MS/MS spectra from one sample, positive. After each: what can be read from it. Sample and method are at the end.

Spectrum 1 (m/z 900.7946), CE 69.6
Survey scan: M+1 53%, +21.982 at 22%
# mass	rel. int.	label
522.5909	100	C36H76N+
109.1004	37	C8H13+
107.0837	34	C8H11+
105.0692	32	C8H9+
523.5938	27
121.0997	23	C9H13+
123.1159	19	C9H15+
135.1155	15	C10H15+
151.1458	12	C11H19+
250.2497	10	C17H32N+
270.3104	10
111.1127	9
110.1009	9
185.1316	9	C14H17+
159.1138	8
119.0869	7
145.0974	7
124.1223	6
203.1765	6
492.7989	6
154.0755	6
115.0520	6
Best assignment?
Composition C57H106NO6+; not identified further. Likely class: Glycerolipids. It comes off at 61 s.

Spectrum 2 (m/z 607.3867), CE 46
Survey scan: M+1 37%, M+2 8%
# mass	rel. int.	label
383.1369	100	C22H24O4P+
439.1996	82	C26H32O4P+
327.0756	71	C18H16O4P+
495.2598	38	C30H40O4P+
230.2440	15
147.1159	12	C11H15+
340.3545	11
174.0895	10
307.1050	10
266.2819	8
361.1596	7
251.0439	6	C12H12O4P+
195.0633	5
573.2147	5
233.0314	5
102.0886	5
605.4146	5
141.0981	5
395.1900	5
303.1435	5
284.2975	5
309.2756	4
Identity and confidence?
Ion C38H56O4P+, likely [M+H]+ of C38H55O4P; structure open. Likely class: Organic phosphoric acids and derivatives. It comes off at 61 s.
Structure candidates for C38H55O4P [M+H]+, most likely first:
CC(C)(C)c1ccc(OP(=O)(Oc2ccc(C(C)(C)C)cc2C(C)(C)C)Oc2ccc(C(C)(C)C)cc2C(C)(C)C)cc1 (in silico), p=16%
(2-tert-butylphenyl) bis(2,4-ditert-butylphenyl) phosphate, CC(C)(C)c1ccc(OP(=O)(Oc2ccccc2C(C)(C)C)Oc2ccc(C(C)(C)C)cc2C(C)(C)C)c(C(C)(C)C)c1, p=5%
other, p=79%

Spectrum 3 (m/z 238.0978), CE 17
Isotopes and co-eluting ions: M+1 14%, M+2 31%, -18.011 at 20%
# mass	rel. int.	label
125.0137	100	C7H6Cl+
220.0871	35	C13H15ClN+
179.0606	32	C11H12Cl+
207.0555	29	C12H12ClO+
238.0971	26	precursor
163.0298	19	C10H8Cl+
127.0107	19
152.0257	9	C8H7ClN+
165.0092	6	C9H6ClO+
149.0127	6
128.0607	6
126.0167	6
165.0256	5
180.0638	5
154.0763	5
181.0585	4
209.0522	4
221.0887	4
222.0857	4
151.0296	3
189.0459	3
153.0691	3
Annotation?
Composition C13H17ClNO+; not identified further. Likely class: Benzene and substituted derivatives. It comes off at 63 s.

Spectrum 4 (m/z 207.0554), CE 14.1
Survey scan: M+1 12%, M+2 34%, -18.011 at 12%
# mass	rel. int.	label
125.0143	100	C7H6Cl+
207.0552	78	precursor
179.0612	34	C11H12Cl+
165.0072	13
143.0831	13
127.0101	11
163.0292	10	C10H8Cl+
126.0155	10
154.0750	9
125.0706	9
138.9935	9	C7H4ClO+
180.0655	9
151.0302	7	C9H8Cl+
141.0072	6
129.0690	6	C10H9+
166.0090	6
139.1081	5
140.9901	5
153.0671	5
165.0412	5
139.0287	5	C8H8Cl+
144.0570	3
Best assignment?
Composition C12H12ClO+; not identified further. May be an in-source fragment. It comes off at 66 s.

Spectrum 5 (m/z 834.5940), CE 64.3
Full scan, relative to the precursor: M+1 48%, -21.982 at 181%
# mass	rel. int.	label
184.0716	100	C5H15NO4P+
124.9979	17	C2H6O4P+
185.0750	4
104.1063	2
What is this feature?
[M+H]+ of PC 40:6, C48H84NO8P. It comes off at 71 s.

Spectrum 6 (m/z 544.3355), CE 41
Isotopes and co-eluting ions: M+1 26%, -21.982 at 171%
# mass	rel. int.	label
184.0716	100
104.1056	65	C5H14NO+
124.9980	23
146.9796	4
101.0217	3
166.0601	3
135.1158	3
133.1023	2
Annotation?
Composition C26H52NNaO7P+; not identified further. This ion alone may not settle the call. It comes off at 120 s.

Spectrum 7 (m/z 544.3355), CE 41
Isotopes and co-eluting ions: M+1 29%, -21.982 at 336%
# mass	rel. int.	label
184.0715	100
104.1057	99	C5H14NO+
124.9980	21
146.9795	11	C2H5NaO4P+
166.0627	3
337.2683	3
133.0950	2
107.0827	2
161.1319	2
Best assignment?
Composition C26H52NNaO7P+; not identified further. Likely class: Glycerophospholipids. This ion alone may not settle the call. It comes off at 160 s.

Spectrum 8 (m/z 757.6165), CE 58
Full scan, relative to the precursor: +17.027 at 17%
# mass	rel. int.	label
184.0711	100	C5H15NO4P+
124.9986	13	C2H6O4P+
104.1061	3
162.9538	3
Which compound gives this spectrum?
Lipid: SM 38:2;O2 (C43H85N2O6P, [M+H]+). It comes off at 253 s.

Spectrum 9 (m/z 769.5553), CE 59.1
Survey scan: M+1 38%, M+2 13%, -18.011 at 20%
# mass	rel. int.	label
184.0713	100
124.9992	28
119.0840	13	C9H11+
104.1052	10	C5H14NO+
133.0983	9
158.1138	9
162.9528	7
107.0853	6	C8H11+
109.0983	5
111.1155	5	C8H15+
252.1490	5
120.0867	4
330.2791	4
137.1304	4	C10H17+
281.1531	4
136.9386	4
163.1480	4
145.1002	4
264.2621	4
159.1176	4
110.0892	3
178.0955	3
What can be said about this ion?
[M+K]+ of SM 36:1;O2, C41H83N2O6P. This ion alone may not settle the call. It comes off at 266 s.

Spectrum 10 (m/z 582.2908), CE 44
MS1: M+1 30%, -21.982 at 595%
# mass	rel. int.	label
104.1053	100	C5H14NO+
184.0723	26
170.1220	8
238.1088	7
150.1071	5
112.0906	5
266.1045	5
266.1637	5
100.0789	4
143.0825	4
332.1971	4
115.0837	4
129.0964	4
281.1481	4
460.2534	3
130.1311	3
228.1344	3
298.1989	3
286.1455	3
182.1272	3
291.1324	3
130.0840	3
Which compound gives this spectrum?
Composition C28H50KNO7P+; not identified further. This ion alone may not settle the call. It comes off at 280 s.

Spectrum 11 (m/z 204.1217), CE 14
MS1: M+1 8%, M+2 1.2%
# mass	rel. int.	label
204.1213	100	precursor
145.0486	47	C6H9O4+
144.1006	24	C7H14NO2+
101.1055	3
146.0572	3
130.0817	1
126.1011	1
Which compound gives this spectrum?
Composition C9H18NO4+; not identified further. It comes off at 349 s.

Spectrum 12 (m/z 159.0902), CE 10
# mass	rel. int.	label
159.0899	100	precursor
132.0796	47	C9H10N+
117.0550	18
142.0633	14	C10H8N+
130.0644	12	C9H8N+
114.0909	9
113.1067	8
114.1011	7
106.0603	6
143.0790	6
142.0951	5
105.0013	5
103.0195	4
118.0599	4
100.0716	4
115.0148	4
119.0121	4
118.9951	3
105.0724	3
116.0103	3
103.0513	3
115.0484	3
Best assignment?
Ion C10H11N2+, likely [M+H]+ of C10H10N2; structure open. It comes off at 369 s.
Structure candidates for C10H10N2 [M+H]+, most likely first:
1,5-Naphthalenediamine, Nc1cccc2c(N)cccc12, p=10%
other, p=90%

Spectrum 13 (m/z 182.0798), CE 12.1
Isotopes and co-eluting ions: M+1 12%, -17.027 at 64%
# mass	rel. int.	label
136.0744	100	C8H10NO+
123.0426	57	C7H7O2+
165.0533	39	C9H9O3+
119.0480	32	C8H7O+
147.0426	19	C9H7O2+
137.0767	12
124.0451	7
182.0803	6	precursor
120.0518	3
107.0480	3
121.0613	2
113.0703	2
140.0784	2
138.0985	2
Annotation?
[M+H]+ of Tyrosine (C9H11NO3); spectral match. NC(Cc1ccc(O)cc1)C(=O)O. Compound class: Organic acids and derivatives / Carboxylic acids and derivatives. It comes off at 396 s.

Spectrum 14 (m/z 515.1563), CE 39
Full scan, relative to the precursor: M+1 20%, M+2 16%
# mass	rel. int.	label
277.0594	100
259.1101	11	C11H24KO2S+
202.0866	9
114.1014	8	C5H12N3+
239.1102	7	C9H19O7+
111.0422	6	C6H7O2+
268.0970	5	C13H18NO3S+
132.0650	5	C5H10NO3+
229.0978	5
275.1039	5	C11H19N2O4S+
119.0135	5
238.1084	5	C9H20NO4S+
258.1787	5	C12H24N3O3+
278.0604	5
195.0730	5
124.0735	5
311.2854	4
274.2699	4
128.1413	4
143.0795	4
144.0629	4
139.0865	4
What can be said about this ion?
Composition C16H36KN4O8S2+; not identified further. This ion alone may not settle the call. It comes off at 442 s.

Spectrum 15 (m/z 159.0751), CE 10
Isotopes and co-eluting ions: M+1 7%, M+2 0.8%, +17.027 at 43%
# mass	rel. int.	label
113.0702	100	C5H9N2O+
159.0739	75	precursor
114.0532	25	C5H8NO2+
141.0629	13
116.9985	12
115.0854	11	C5H11N2O+
114.0720	11
115.0184	7
103.0196	6
114.0345	6
142.0662	6
131.0133	5
104.0187	4
103.0385	4
116.0704	3
141.0340	2
Annotation?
Composition C6H11N2O3+; not identified further. This ion alone may not settle the call. It comes off at 452 s.

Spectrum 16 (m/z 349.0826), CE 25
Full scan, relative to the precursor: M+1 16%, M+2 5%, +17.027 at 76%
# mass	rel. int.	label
113.9998	100	C4H4NOS+
134.0580	38	C8H8NO+
165.0647	30	C8H9N2O2+
137.0698	22	C7H9N2O+
265.1180	19
137.0043	16	C7H5OS+
114.0361	14	C5H8NS+
234.0180	14
180.0460	10	C9H10NOS+
136.0598	9
119.0460	9
160.0410	8	C6H10NO2S+
279.1364	8
139.0186	8
202.0875	6
157.1301	6
135.0098	6	C4H7O3S+
113.1072	6
206.0261	5	C10H8NO2S+
277.1197	5
193.0600	5	C9H9N2O3+
134.0321	5
What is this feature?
Ion C16H17N2O5S+, likely [M+H]+ of C16H16N2O5S; structure open. It comes off at 455 s.

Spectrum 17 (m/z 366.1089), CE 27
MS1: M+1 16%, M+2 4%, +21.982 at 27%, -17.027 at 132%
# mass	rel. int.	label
113.9997	100	C4H4NOS+
134.0577	26
160.0409	14	C6H10NO2S+
137.0033	10
114.0355	10	C5H8NS+
165.0641	9	C8H9N2O2+
155.0802	7
180.0458	6	C9H10NOS+
330.1440	6
279.1334	6
115.0008	5
162.0529	5	C9H8NO2+
134.0339	4	C6H4N3O+
122.0591	4	C7H8NO+
155.1160	3
107.0474	3	C7H7O+
193.0574	3
137.0699	3	C7H9N2O+
142.0309	3	C6H8NOS+
265.1172	3
115.0834	3
211.0552	2
What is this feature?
Level 3: C16H19N3O5S | [M+H]+ | Amoxicillin or isomer | O=C(O)C1N2C(=O)C(NC(=O)C(N)c3ccc(O)cc3)C2SC1(C)C. Compound class: Organoheterocyclic compounds > Lactams. It comes off at 455 s.

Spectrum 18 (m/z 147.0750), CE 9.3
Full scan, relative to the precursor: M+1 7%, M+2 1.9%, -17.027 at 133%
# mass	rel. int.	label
130.0489	100	C5H8NO3+
147.0753	18	precursor
128.0485	9
101.0714	8
101.0144	7
129.1028	6
101.0005	6
102.0893	4
121.0261	3
102.0541	3
What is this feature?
Composition C5H11N2O3+; not identified further. May be an in-source fragment. It comes off at 493 s.

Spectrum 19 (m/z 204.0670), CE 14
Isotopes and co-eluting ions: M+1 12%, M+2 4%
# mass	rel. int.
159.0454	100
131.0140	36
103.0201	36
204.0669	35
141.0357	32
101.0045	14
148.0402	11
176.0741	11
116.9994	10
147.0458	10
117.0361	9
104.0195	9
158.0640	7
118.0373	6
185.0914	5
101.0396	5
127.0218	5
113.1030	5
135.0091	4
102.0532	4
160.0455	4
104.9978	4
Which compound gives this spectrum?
Unknown. It comes off at 762 s.

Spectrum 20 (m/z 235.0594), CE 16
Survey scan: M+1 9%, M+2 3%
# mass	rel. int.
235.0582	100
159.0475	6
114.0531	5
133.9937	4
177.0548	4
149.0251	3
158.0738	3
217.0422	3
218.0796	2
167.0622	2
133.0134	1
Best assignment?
Not annotated. It comes off at 790 s.

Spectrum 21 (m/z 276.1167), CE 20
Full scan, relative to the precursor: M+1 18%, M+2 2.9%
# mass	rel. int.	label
130.0484	100	C5H8NO3+
147.0748	17	C5H11N2O3+
101.0700	13	C4H9N2O+
159.0449	9
204.0661	8
131.0137	7
102.0529	7
241.0795	5	C10H13N2O5+
176.0715	4
131.0500	4
168.0651	4
229.0974	3
103.0175	3
195.0710	3
167.0788	3
257.0912	3
196.0569	3
160.0457	2
214.0869	2
102.0708	2
Annotation?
Composition C10H18N3O6+; not identified further. Likely class: Carboxylic acids and derivatives. It comes off at 855 s.

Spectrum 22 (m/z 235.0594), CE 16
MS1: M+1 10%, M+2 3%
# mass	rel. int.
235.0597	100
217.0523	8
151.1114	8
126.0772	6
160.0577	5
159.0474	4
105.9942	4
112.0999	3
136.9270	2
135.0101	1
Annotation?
No annotation. It comes off at 928 s.

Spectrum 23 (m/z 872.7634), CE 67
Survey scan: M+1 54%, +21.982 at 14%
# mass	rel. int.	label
109.1002	100	C8H13+
121.0990	90
107.0840	42	C8H11+
123.1156	37	C9H15+
119.0840	36	C9H11+
159.1178	35
135.1150	31	C10H15+
133.0999	27	C10H13+
147.1181	25
125.0950	24	C8H13O+
137.1302	21	C10H17+
163.1451	19
111.0801	17	C7H11O+
124.0214	16
337.0026	16
105.0691	16	C8H9+
249.2143	16
102.0494	15
164.9288	14
201.1117	14
184.0722	12	C9H12O4+•
345.1582	11
What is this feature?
Best ion formula, uncertain: C55H102NO6+. It comes off at 1048 s.

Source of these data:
Organism: Homo sapiens
Instrument: Agilent 6550 QTOF
Sample metadata: material: follicular fluid; method: HILIC positive mode; sample source: Follicular fluid; fertility status: Control
Dataset: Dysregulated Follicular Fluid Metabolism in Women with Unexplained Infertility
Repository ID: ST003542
